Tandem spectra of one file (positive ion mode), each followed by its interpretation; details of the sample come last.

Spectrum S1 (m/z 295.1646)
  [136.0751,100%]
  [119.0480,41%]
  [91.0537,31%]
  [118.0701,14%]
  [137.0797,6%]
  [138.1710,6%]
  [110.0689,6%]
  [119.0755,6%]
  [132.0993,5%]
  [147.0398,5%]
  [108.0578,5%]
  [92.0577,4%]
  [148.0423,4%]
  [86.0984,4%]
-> Ion C15H23N2O4+, likely [M+H]+ of C15H22N2O4; structure open. Class: Carboxylic acids and derivatives. RT 253 s.
Candidates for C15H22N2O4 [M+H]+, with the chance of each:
  CCCCC(NC(=O)C(N)Cc1ccc(O)cc1)C(=O)O 0.13
  H-Tyr-Leu-OH, CC(C)CC(NC(=O)C(N)Cc1ccc(O)cc1)C(=O)O 0.04
  other 0.83
Peak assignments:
  91.0537 = C7H7+
  136.0751 = C8H10NO+
  147.0398 = C4H7N2O4+

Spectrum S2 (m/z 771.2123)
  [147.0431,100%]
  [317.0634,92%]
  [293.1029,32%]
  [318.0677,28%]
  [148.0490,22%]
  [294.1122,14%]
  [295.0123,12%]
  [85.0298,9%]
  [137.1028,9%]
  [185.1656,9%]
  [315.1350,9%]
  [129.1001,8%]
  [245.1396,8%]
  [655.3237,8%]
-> Composition C37H39O18+; not identified further. Class: Flavonoids. RT 365 s.
Peak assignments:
  147.0431 = C9H7O2+
  293.1029 = C15H17O6+
  295.0123 = C5H11O14+
  317.0634 = C16H13O7+

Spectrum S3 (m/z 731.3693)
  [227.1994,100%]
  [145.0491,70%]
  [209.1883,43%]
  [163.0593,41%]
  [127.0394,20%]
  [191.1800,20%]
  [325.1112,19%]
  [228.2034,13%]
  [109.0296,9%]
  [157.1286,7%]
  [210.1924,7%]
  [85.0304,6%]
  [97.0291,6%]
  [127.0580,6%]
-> Composition C32H59O18+; not identified further. RT 356 s.
Peak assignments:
  97.0291 = C5H5O2+
  127.0394 = C6H7O3+
  145.0491 = C6H9O4+
  163.0593 = C6H11O5+
  191.1800 = C14H23+
  227.1994 = C14H27O2+
  325.1112 = C12H21O10+

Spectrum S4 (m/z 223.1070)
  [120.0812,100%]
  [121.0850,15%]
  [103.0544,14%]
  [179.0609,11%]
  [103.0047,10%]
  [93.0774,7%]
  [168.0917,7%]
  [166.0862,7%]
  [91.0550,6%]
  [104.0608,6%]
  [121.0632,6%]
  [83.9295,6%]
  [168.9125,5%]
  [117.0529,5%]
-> Ion C11H15N2O3+, likely [M+H]+ of C11H14N2O3; structure open. Class: Carboxylic acids and derivatives. RT 174 s.
Candidates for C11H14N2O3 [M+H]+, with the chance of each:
  Glycyl-phenylalanine, NCC(=O)NC(Cc1ccccc1)C(=O)O 0.26
  2-(methylcarbamoylamino)-3-phenylpropanoic acid, CNC(=O)NC(Cc1ccccc1)C(=O)O 0.05
  other 0.69
Peak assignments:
  91.0550 = C7H7+
  103.0544 = C8H7+
  120.0812 = C8H10N+
  166.0862 = C9H12NO2+ (loss of C2H3NO)

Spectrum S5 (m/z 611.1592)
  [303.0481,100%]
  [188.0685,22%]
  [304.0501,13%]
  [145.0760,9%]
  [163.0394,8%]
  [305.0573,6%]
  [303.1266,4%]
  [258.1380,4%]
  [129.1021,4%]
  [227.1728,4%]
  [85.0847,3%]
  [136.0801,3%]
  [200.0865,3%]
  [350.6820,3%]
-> Composition C27H31O16+; not identified further. Class: Flavonoids. RT 254 s.
Peak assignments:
  163.0394 = C9H7O3+
  303.0481 = C15H11O7+

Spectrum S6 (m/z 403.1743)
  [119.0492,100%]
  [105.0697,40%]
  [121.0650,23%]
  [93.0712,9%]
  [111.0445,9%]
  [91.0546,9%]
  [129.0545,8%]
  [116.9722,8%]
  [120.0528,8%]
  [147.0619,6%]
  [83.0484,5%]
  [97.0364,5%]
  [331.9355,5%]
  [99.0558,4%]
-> Ion C22H27O7+, likely [M+H]+ of C22H26O7; structure open. Class: Benzene and substituted derivatives. RT 443 s.
Candidates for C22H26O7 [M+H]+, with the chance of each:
  Cc1ccc(C2OC3COC(c4ccc(CO)cc4)OC3C(C(O)CO)O2)cc1 (in silico) 0.06
  Cc1ccc(C2OCC3OC(c4ccc(CO)cc4)OC(C(O)CO)C3O2)cc1 (in silico) 0.04
  Cc1ccc(C(=O)OCC(O)C(O)C(O)C2COC(c3ccc(C)cc3)O2)cc1 (in silico) 0.04
  other 0.86
Peak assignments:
  83.0484 = C5H7O+
  91.0546 = C7H7+
  105.0697 = C8H9+
  111.0445 = C6H7O2+
  119.0492 = C8H7O+
  121.0650 = C8H9O+
  129.0545 = C6H9O3+

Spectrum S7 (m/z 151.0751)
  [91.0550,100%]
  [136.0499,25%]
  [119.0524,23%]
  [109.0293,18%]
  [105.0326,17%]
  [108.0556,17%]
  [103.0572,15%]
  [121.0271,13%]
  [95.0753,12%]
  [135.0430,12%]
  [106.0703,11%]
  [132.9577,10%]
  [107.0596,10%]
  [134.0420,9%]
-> Ion C9H11O2+, likely [M+H]+ of C9H10O2; structure open. RT 77 s.
Candidates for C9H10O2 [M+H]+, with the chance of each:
  2-Methoxy-4-vinylphenol, C=Cc1ccc(O)c(OC)c1 0.33
  other 0.67
Peak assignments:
  91.0550 = C7H7+ (loss of C2H4O2)
  105.0326 = C7H5O+ (loss of C2H6O)
  109.0293 = C6H5O2+ (loss of C3H6)
  135.0430 = C8H7O2+ (loss of CH4)

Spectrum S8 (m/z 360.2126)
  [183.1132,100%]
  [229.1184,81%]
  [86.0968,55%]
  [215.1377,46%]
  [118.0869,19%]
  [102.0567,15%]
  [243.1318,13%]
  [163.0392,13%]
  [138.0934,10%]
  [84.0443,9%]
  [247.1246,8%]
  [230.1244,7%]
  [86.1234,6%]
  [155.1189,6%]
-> Ion C16H30N3O6+, likely [M+H]+ of C16H29N3O6; structure open. RT 262 s.
Candidates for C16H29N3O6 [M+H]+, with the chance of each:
  Ile-Glu-Val, CCC(C)C(N)C(=O)NC(CCC(=O)O)C(=O)NC(C(=O)O)C(C)C 0.11
  Leu-Glu-Val, CC(C)CC(N)C(=O)NC(CCC(=O)O)C(=O)NC(C(=O)O)C(C)C 0.06
  other 0.83
Peak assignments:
  84.0443 = C4H6NO+
  86.0968 = C5H12N+
  118.0869 = C5H12NO2+
  163.0392 = C9H7O3+
  183.1132 = C9H15N2O2+
  215.1377 = C10H19N2O3+
  229.1184 = C10H17N2O4+

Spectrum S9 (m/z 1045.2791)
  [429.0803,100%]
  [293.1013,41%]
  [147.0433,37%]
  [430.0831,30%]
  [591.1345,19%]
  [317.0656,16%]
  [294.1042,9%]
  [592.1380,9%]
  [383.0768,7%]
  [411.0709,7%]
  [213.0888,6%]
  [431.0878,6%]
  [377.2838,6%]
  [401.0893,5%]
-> Composition C48H53O26+; not identified further. Class: Flavonoids. RT 320 s.
Peak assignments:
  147.0433 = C9H7O2+
  293.1013 = C15H17O6+
  317.0656 = C16H13O7+
  377.2838 = C27H37O+
  383.0768 = C20H15O8+
  411.0709 = C21H15O9+
  429.0803 = C21H17O10+
  591.1345 = C27H27O15+

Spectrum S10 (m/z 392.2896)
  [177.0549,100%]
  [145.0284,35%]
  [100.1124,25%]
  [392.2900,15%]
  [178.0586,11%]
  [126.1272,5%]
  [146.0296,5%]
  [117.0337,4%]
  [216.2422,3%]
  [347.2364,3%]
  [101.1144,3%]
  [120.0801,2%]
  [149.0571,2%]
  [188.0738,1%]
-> Ion C22H38N3O3+, likely [M+H]+ of C22H37N3O3; structure open. RT 239 s.
Candidates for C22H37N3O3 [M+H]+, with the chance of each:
  COc1cc(C=CC(=O)N(CCCCN(C)C)CCCCN(C)C)ccc1O (in silico) 0.21
  other 0.79
Peak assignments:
  100.1124 = C6H14N+
  117.0337 = C8H5O+
  126.1272 = C8H16N+
  145.0284 = C9H5O2+
  177.0549 = C10H9O3+
  392.2900 = precursor

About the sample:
Organism or sample type: Solanum tuberosum
Mass spectrometer: maXis Impact
Study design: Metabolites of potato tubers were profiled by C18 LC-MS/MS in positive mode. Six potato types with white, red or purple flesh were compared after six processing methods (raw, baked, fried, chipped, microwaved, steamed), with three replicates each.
Sample: material: potato tuber; treatment: raw (unprocessed); method: C18 reversed-phase, positive polarity, maXis Impact; flesh color: Purple; strain: All Blue
Dataset: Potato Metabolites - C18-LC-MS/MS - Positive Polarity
Tags: Potato metabolites
MassIVE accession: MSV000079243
